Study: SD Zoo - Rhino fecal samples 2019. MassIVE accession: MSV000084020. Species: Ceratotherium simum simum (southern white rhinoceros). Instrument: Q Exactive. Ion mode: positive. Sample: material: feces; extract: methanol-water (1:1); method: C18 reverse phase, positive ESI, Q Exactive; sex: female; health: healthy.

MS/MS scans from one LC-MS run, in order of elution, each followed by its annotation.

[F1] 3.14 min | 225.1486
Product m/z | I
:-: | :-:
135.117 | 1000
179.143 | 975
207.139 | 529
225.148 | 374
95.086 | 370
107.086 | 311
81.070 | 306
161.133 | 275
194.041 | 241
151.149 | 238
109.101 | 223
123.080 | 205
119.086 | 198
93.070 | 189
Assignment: Composition C13H21O3+; not identified further.
Peak assignments: m/z 81.070 C6H9+ | m/z 93.070 C7H9+ | m/z 95.086 C7H11+ | m/z 107.086 C8H11+ | m/z 109.101 C8H13+ | m/z 119.086 C9H11+ | m/z 123.080 C8H11O+ | m/z 135.117 C10H15+ | m/z 151.149 C11H19+ | m/z 161.133 C12H17+ | m/z 179.143 C12H19O+ | m/z 207.139 C13H19O2+ | m/z 225.148 C13H21O3+ (precursor)

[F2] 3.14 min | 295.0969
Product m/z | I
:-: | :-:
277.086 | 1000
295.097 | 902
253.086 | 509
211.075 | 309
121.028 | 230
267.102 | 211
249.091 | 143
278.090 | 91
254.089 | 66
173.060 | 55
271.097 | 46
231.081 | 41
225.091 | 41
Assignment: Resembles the [M+H]+ spectrum of Rabelomycin (CC1(O)CC(=O)c2c(cc(O)c3c2C(=O)c2cccc(O)c2C3=O)C1, m/z 339.0863); the precursor differs by -CO2. That gives C18H14O4 ([M+H]+). The formula is firmer than the structure.
Peak assignments: m/z 121.028 C7H5O2+ | m/z 173.060 C11H9O2+ | m/z 211.075 C14H11O2+ | m/z 231.081 C17H11O+ | m/z 249.091 C17H13O2+ | m/z 253.086 C16H13O3+ | m/z 277.086 C18H13O3+ | m/z 295.097 C18H15O4+ (precursor)

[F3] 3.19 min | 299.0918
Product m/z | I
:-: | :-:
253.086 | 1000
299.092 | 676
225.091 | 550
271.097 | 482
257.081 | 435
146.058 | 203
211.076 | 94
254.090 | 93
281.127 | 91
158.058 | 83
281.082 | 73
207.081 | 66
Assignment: Composition C17H15O5+; not identified further.
Peak assignments: m/z 207.081 C15H11O+ | m/z 211.076 C14H11O2+ | m/z 225.091 C15H13O2+ | m/z 253.086 C16H13O3+ | m/z 257.081 C15H13O4+ | m/z 271.097 C16H15O4+ | m/z 281.082 C17H13O4+ | m/z 299.092 C17H15O5+ (precursor)

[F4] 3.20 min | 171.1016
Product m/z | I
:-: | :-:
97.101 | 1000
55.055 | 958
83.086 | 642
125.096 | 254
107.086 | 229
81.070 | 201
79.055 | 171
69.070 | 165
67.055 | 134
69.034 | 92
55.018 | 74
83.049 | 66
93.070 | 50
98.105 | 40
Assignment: Composition C9H15O3+; not identified further.
Peak assignments: m/z 55.018 C3H3O+ | m/z 55.055 C4H7+ | m/z 67.055 C5H7+ | m/z 69.034 C4H5O+ | m/z 69.070 C5H9+ | m/z 79.055 C6H7+ | m/z 81.070 C6H9+ | m/z 83.049 C5H7O+ | m/z 83.086 C6H11+ | m/z 93.070 C7H9+ | m/z 97.101 C7H13+ | m/z 107.086 C8H11+ | m/z 125.096 C8H13O+

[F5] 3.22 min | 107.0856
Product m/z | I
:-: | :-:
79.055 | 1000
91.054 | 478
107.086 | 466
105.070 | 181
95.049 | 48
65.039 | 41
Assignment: Composition C8H11+; not identified further.
Peak assignments: m/z 65.039 C5H5+ | m/z 79.055 C6H7+ | m/z 91.054 C7H7+ | m/z 107.086 C8H11+ (precursor)

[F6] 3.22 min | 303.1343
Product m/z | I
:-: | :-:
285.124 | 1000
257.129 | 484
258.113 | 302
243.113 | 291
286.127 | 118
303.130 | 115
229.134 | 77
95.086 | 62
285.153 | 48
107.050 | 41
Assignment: C16H19N2O4+; most likely C16H18N2O4 as [M+H]+. No structure assigned.
Peak assignments: m/z 95.086 C7H11+ | m/z 107.050 C7H7O+ | m/z 229.134 C14H17N2O+ | m/z 243.113 C14H15N2O2+ | m/z 257.129 C15H17N2O2+ | m/z 258.113 C15H16NO3+ | m/z 285.124 C16H17N2O3+
Structure candidates for C16H18N2O4 [M+H]+, most likely first: C=CC1=C(C)C(=CC2=C(C)C(CCC(=O)O)C(=O)N2)NC1=O 38% | C=CC1=C(C)C(=O)NC1=CC1=C(C)C(CCC(=O)O)C(=O)N1 35% | not listed 27%

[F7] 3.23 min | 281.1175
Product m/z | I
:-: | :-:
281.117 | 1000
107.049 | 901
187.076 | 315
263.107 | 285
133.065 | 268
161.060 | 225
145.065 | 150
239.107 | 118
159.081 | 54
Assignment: Composition C18H17O3+; not identified further.
Peak assignments: m/z 107.049 C7H7O+ | m/z 133.065 C9H9O+ | m/z 145.065 C10H9O+ | m/z 159.081 C11H11O+ | m/z 161.060 C10H9O2+ | m/z 187.076 C12H11O2+ | m/z 239.107 C16H15O2+ | m/z 263.107 C18H15O2+ | m/z 281.117 C18H17O3+ (precursor)

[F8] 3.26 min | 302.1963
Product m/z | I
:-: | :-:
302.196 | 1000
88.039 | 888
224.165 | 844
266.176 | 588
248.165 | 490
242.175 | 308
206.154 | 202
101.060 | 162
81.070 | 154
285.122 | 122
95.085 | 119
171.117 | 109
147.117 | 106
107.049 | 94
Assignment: C15H28NO5+; most likely C15H27NO5 as [M+H]+. No structure assigned.
Peak assignments: m/z 81.070 C6H9+ | m/z 88.039 C3H6NO2+ | m/z 95.085 C7H11+ | m/z 101.060 C5H9O2+ | m/z 107.049 C7H7O+ | m/z 147.117 C11H15+ | m/z 171.117 C13H15+ | m/z 206.154 C13H20NO+ | m/z 224.165 C13H22NO2+ | m/z 242.175 C13H24NO3+ | m/z 248.165 C15H22NO2+ | m/z 266.176 C15H24NO3+ | m/z 302.196 C15H28NO5+ (precursor)

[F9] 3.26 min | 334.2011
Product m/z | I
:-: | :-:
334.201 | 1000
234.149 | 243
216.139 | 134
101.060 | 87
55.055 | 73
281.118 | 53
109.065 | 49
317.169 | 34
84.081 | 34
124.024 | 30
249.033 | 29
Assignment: Composition C19H28NO4+; not identified further.
Peak assignments: m/z 55.055 C4H7+ | m/z 84.081 C5H10N+ | m/z 101.060 C5H9O2+ | m/z 109.065 C7H9O+ | m/z 216.139 C14H18NO+ | m/z 234.149 C14H20NO2+ | m/z 334.201 C19H28NO4+ (precursor)

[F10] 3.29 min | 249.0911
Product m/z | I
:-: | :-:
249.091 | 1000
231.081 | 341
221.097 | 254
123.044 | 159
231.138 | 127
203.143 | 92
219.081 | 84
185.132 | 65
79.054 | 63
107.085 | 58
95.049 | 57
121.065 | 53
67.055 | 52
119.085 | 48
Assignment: Composition C17H13O2+; not identified further.
Peak assignments: m/z 67.055 C5H7+ | m/z 79.054 C6H7+ | m/z 95.049 C6H7O+ | m/z 123.044 C7H7O2+ | m/z 219.081 C16H11O+ | m/z 221.097 C16H13O+ | m/z 231.081 C17H11O+ | m/z 249.091 C17H13O2+ (precursor)

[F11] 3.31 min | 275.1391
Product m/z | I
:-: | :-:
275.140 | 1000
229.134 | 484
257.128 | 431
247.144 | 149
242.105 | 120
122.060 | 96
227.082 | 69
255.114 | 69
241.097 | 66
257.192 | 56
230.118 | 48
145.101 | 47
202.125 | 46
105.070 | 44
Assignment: C15H19N2O3+; most likely C15H18N2O3 as [M+H]+. No structure assigned.
Peak assignments: m/z 105.070 C8H9+ | m/z 122.060 C7H8NO+ | m/z 145.101 C11H13+ | m/z 227.082 C13H11N2O2+ | m/z 229.134 C14H17N2O+ | m/z 230.118 C14H16NO2+ | m/z 241.097 C14H13N2O2+ | m/z 242.105 C14H14N2O2+• | m/z 247.144 C14H19N2O2+ | m/z 257.128 C15H17N2O2+ | m/z 275.140 C15H19N2O3+ (precursor)

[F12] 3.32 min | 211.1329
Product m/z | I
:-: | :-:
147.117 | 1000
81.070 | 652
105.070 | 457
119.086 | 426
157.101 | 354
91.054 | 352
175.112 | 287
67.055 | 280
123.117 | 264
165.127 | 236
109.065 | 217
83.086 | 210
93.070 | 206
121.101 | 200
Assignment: Composition C12H19O3+; not identified further.
Peak assignments: m/z 67.055 C5H7+ | m/z 81.070 C6H9+ | m/z 83.086 C6H11+ | m/z 91.054 C7H7+ | m/z 93.070 C7H9+ | m/z 105.070 C8H9+ | m/z 109.065 C7H9O+ | m/z 119.086 C9H11+ | m/z 121.101 C9H13+ | m/z 123.117 C9H15+ | m/z 147.117 C11H15+ | m/z 157.101 C12H13+ | m/z 165.127 C11H17O+ | m/z 175.112 C12H15O+

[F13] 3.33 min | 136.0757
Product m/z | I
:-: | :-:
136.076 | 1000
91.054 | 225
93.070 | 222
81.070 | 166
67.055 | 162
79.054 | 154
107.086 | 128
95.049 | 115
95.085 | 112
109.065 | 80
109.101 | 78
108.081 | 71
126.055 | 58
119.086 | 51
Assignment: Composition C8H10NO+; not identified further.
Peak assignments: m/z 67.055 C5H7+ | m/z 79.054 C6H7+ | m/z 81.070 C6H9+ | m/z 91.054 C7H7+ | m/z 93.070 C7H9+ | m/z 95.049 C6H7O+ | m/z 108.081 C7H10N+ | m/z 109.065 C7H9O+ | m/z 136.076 C8H10NO+ (precursor)

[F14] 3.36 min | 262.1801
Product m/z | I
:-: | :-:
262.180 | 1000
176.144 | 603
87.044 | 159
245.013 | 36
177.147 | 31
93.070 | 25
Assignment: Composition C16H24NO2+; not identified further.
Peak assignments: m/z 87.044 C4H7O2+ | m/z 93.070 C7H9+ | m/z 176.144 C12H18N+ | m/z 262.180 C16H24NO2+ (precursor)

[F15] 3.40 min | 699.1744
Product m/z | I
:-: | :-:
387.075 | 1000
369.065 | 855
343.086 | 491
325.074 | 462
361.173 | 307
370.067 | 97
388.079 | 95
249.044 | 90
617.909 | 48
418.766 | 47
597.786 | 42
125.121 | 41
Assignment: Unassigned.

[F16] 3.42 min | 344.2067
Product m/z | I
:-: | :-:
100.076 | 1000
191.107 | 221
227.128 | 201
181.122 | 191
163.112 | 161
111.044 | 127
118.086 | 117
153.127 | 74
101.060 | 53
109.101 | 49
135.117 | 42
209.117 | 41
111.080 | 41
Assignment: C17H30NO6+; most likely C17H29NO6 as [M+H]+. No structure assigned.
Peak assignments: m/z 100.076 C5H10NO+ | m/z 101.060 C5H9O2+ | m/z 109.101 C8H13+ | m/z 111.044 C6H7O2+ | m/z 111.080 C7H11O+ | m/z 118.086 C5H12NO2+ | m/z 135.117 C10H15+ | m/z 153.127 C10H17O+ | m/z 163.112 C11H15O+ | m/z 181.122 C11H17O2+ | m/z 209.117 C12H17O3+ | m/z 227.128 C12H19O4+

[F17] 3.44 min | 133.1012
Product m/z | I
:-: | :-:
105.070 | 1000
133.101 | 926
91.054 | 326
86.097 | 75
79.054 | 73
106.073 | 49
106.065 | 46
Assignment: Composition C10H13+; not identified further.
Peak assignments: m/z 79.054 C6H7+ | m/z 91.054 C7H7+ | m/z 105.070 C8H9+ | m/z 133.101 C10H13+ (precursor)

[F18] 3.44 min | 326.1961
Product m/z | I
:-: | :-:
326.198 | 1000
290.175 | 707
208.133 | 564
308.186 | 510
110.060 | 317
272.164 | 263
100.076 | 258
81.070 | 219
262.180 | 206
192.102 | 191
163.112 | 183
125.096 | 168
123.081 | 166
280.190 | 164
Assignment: Composition C17H28NO5+; not identified further.
Peak assignments: m/z 81.070 C6H9+ | m/z 100.076 C5H10NO+ | m/z 110.060 C6H8NO+ | m/z 123.081 C8H11O+ | m/z 125.096 C8H13O+ | m/z 163.112 C11H15O+ | m/z 192.102 C11H14NO2+ | m/z 208.133 C12H18NO2+ | m/z 262.180 C16H24NO2+ | m/z 272.164 C17H22NO2+ | m/z 280.190 C16H26NO3+ | m/z 290.175 C17H24NO3+ | m/z 308.186 C17H26NO4+ | m/z 326.198 C17H28NO5+ (precursor)

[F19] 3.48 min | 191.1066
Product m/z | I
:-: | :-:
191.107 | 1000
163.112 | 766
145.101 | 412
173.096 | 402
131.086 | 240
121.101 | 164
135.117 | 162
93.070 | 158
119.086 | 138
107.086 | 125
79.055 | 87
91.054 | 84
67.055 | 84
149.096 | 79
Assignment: Composition C12H15O2+; not identified further.
Peak assignments: m/z 67.055 C5H7+ | m/z 79.055 C6H7+ | m/z 91.054 C7H7+ | m/z 93.070 C7H9+ | m/z 107.086 C8H11+ | m/z 119.086 C9H11+ | m/z 121.101 C9H13+ | m/z 131.086 C10H11+ | m/z 135.117 C10H15+ | m/z 145.101 C11H13+ | m/z 149.096 C10H13O+ | m/z 163.112 C11H15O+ | m/z 173.096 C12H13O+ | m/z 191.107 C12H15O2+ (precursor)

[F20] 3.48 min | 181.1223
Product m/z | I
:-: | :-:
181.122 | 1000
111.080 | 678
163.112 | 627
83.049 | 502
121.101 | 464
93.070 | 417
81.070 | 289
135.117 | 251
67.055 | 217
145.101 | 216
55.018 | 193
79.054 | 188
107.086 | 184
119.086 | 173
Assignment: Composition C11H17O2+; not identified further.
Peak assignments: m/z 55.018 C3H3O+ | m/z 67.055 C5H7+ | m/z 79.054 C6H7+ | m/z 81.070 C6H9+ | m/z 83.049 C5H7O+ | m/z 93.070 C7H9+ | m/z 107.086 C8H11+ | m/z 111.080 C7H11O+ | m/z 119.086 C9H11+ | m/z 121.101 C9H13+ | m/z 135.117 C10H15+ | m/z 145.101 C11H13+ | m/z 163.112 C11H15O+ | m/z 181.122 C11H17O2+ (precursor)

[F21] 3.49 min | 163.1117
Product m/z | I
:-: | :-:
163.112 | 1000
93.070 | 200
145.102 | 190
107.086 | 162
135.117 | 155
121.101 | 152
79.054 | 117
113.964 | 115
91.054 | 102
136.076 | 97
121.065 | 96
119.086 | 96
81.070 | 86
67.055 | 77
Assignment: Composition C11H15O+; not identified further.
Peak assignments: m/z 67.055 C5H7+ | m/z 79.054 C6H7+ | m/z 81.070 C6H9+ | m/z 91.054 C7H7+ | m/z 93.070 C7H9+ | m/z 107.086 C8H11+ | m/z 119.086 C9H11+ | m/z 121.065 C8H9O+ | m/z 121.101 C9H13+ | m/z 135.117 C10H15+ | m/z 145.102 C11H13+ | m/z 163.112 C11H15O+ (precursor)

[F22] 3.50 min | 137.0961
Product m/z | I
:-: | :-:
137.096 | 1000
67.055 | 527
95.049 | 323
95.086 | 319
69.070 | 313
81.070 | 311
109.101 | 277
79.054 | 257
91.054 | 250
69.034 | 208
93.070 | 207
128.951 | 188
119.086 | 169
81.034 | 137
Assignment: Composition C9H13O+; not identified further.
Peak assignments: m/z 67.055 C5H7+ | m/z 69.034 C4H5O+ | m/z 69.070 C5H9+ | m/z 79.054 C6H7+ | m/z 81.034 C5H5O+ | m/z 81.070 C6H9+ | m/z 91.054 C7H7+ | m/z 93.070 C7H9+ | m/z 95.049 C6H7O+ | m/z 95.086 C7H11+ | m/z 109.101 C8H13+ | m/z 119.086 C9H11+ | m/z 137.096 C9H13O+ (precursor)

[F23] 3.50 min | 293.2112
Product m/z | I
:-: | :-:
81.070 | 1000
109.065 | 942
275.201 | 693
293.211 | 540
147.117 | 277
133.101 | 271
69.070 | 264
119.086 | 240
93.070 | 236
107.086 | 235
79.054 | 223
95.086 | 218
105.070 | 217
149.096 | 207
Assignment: Composition C18H29O3+; not identified further.
Peak assignments: m/z 69.070 C5H9+ | m/z 79.054 C6H7+ | m/z 81.070 C6H9+ | m/z 93.070 C7H9+ | m/z 95.086 C7H11+ | m/z 105.070 C8H9+ | m/z 107.086 C8H11+ | m/z 109.065 C7H9O+ | m/z 119.086 C9H11+ | m/z 133.101 C10H13+ | m/z 147.117 C11H15+ | m/z 149.096 C10H13O+ | m/z 275.201 C18H27O2+ | m/z 293.211 C18H29O3+ (precursor)

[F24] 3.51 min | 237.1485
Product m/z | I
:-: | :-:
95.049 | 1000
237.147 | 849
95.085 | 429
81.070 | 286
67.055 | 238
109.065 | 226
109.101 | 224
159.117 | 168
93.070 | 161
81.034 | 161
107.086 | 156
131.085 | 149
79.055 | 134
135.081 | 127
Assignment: No confident match or formula.

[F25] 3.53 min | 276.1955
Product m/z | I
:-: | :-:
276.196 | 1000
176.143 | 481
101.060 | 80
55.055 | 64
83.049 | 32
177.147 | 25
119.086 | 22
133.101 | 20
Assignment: Composition C17H26NO2+; not identified further.
Peak assignments: m/z 55.055 C4H7+ | m/z 83.049 C5H7O+ | m/z 101.060 C5H9O2+ | m/z 119.086 C9H11+ | m/z 133.101 C10H13+ | m/z 176.143 C12H18N+ | m/z 276.196 C17H26NO2+ (precursor)

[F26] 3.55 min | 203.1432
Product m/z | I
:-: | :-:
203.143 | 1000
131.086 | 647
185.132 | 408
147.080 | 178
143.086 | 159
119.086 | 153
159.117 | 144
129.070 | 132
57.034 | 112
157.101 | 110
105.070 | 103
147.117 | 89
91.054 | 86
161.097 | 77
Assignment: Composition C14H19O+; not identified further.
Peak assignments: m/z 57.034 C3H5O+ | m/z 91.054 C7H7+ | m/z 105.070 C8H9+ | m/z 119.086 C9H11+ | m/z 129.070 C10H9+ | m/z 131.086 C10H11+ | m/z 143.086 C11H11+ | m/z 147.080 C10H11O+ | m/z 147.117 C11H15+ | m/z 157.101 C12H13+ | m/z 159.117 C12H15+ | m/z 161.097 C11H13O+ | m/z 185.132 C14H17+ | m/z 203.143 C14H19O+ (precursor)

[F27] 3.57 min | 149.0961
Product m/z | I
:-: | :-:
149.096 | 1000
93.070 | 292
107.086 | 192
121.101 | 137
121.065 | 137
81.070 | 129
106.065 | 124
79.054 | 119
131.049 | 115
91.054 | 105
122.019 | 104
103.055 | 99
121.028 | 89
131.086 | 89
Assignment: Composition C10H13O+; not identified further.
Peak assignments: m/z 79.054 C6H7+ | m/z 81.070 C6H9+ | m/z 91.054 C7H7+ | m/z 93.070 C7H9+ | m/z 103.055 C8H7+ | m/z 107.086 C8H11+ | m/z 121.065 C8H9O+ | m/z 121.101 C9H13+ | m/z 131.086 C10H11+ | m/z 149.096 C10H13O+ (precursor)

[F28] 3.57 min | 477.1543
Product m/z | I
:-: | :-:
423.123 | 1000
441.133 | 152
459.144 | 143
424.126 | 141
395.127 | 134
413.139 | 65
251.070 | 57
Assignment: Composition C27H25O8+; not identified further.
Peak assignments: m/z 251.070 C16H11O3+ | m/z 395.127 C26H19O4+ | m/z 413.139 C26H21O5+ | m/z 423.123 C27H19O5+ | m/z 441.133 C27H21O6+ | m/z 459.144 C27H23O7+

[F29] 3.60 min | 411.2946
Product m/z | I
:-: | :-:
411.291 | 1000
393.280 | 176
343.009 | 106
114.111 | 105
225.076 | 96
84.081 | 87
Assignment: No confident match or formula.

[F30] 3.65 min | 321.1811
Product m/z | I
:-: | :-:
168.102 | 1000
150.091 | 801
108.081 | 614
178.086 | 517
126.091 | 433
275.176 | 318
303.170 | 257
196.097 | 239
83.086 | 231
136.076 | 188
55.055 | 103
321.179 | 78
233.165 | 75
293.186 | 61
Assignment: C17H25N2O4+; most likely C17H24N2O4 as [M+H]+. No structure assigned.
Peak assignments: m/z 55.055 C4H7+ | m/z 83.086 C6H11+ | m/z 108.081 C7H10N+ | m/z 126.091 C7H12NO+ | m/z 136.076 C8H10NO+ | m/z 150.091 C9H12NO+ | m/z 168.102 C9H14NO2+ | m/z 178.086 C10H12NO2+ | m/z 196.097 C10H14NO3+ | m/z 233.165 C14H21N2O+ | m/z 275.176 C16H23N2O2+ | m/z 293.186 C16H25N2O3+ | m/z 303.170 C17H23N2O3+ | m/z 321.179 C17H25N2O4+ (precursor)

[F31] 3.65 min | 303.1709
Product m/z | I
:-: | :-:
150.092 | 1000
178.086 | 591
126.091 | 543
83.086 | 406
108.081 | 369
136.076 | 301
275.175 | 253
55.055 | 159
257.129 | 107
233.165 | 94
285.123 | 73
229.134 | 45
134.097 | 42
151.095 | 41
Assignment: Composition C17H23N2O3+; not identified further.
Peak assignments: m/z 55.055 C4H7+ | m/z 83.086 C6H11+ | m/z 108.081 C7H10N+ | m/z 126.091 C7H12NO+ | m/z 134.097 C9H12N+ | m/z 136.076 C8H10NO+ | m/z 150.092 C9H12NO+ | m/z 178.086 C10H12NO2+ | m/z 229.134 C14H17N2O+ | m/z 233.165 C14H21N2O+ | m/z 257.129 C15H17N2O2+ | m/z 275.175 C16H23N2O2+

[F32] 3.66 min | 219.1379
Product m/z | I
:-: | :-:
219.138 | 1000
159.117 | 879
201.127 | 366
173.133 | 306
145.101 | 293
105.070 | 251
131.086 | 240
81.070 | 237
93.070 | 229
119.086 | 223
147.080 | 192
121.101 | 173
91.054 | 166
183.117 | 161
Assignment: Composition C14H19O2+; not identified further.
Peak assignments: m/z 81.070 C6H9+ | m/z 91.054 C7H7+ | m/z 93.070 C7H9+ | m/z 105.070 C8H9+ | m/z 119.086 C9H11+ | m/z 121.101 C9H13+ | m/z 131.086 C10H11+ | m/z 145.101 C11H13+ | m/z 147.080 C10H11O+ | m/z 159.117 C12H15+ | m/z 173.133 C13H17+ | m/z 183.117 C14H15+ | m/z 201.127 C14H17O+ | m/z 219.138 C14H19O2+ (precursor)

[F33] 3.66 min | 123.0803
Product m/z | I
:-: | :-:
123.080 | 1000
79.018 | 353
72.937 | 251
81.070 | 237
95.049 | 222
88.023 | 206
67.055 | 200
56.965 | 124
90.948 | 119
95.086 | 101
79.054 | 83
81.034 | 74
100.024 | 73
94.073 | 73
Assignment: C8H11O+; most likely C8H10O as [M+H]+. No structure assigned.
Peak assignments: m/z 67.055 C5H7+ | m/z 79.018 C5H3O+ | m/z 79.054 C6H7+ | m/z 81.034 C5H5O+ | m/z 81.070 C6H9+ | m/z 95.049 C6H7O+ | m/z 95.086 C7H11+ | m/z 123.080 C8H11O+ (precursor)
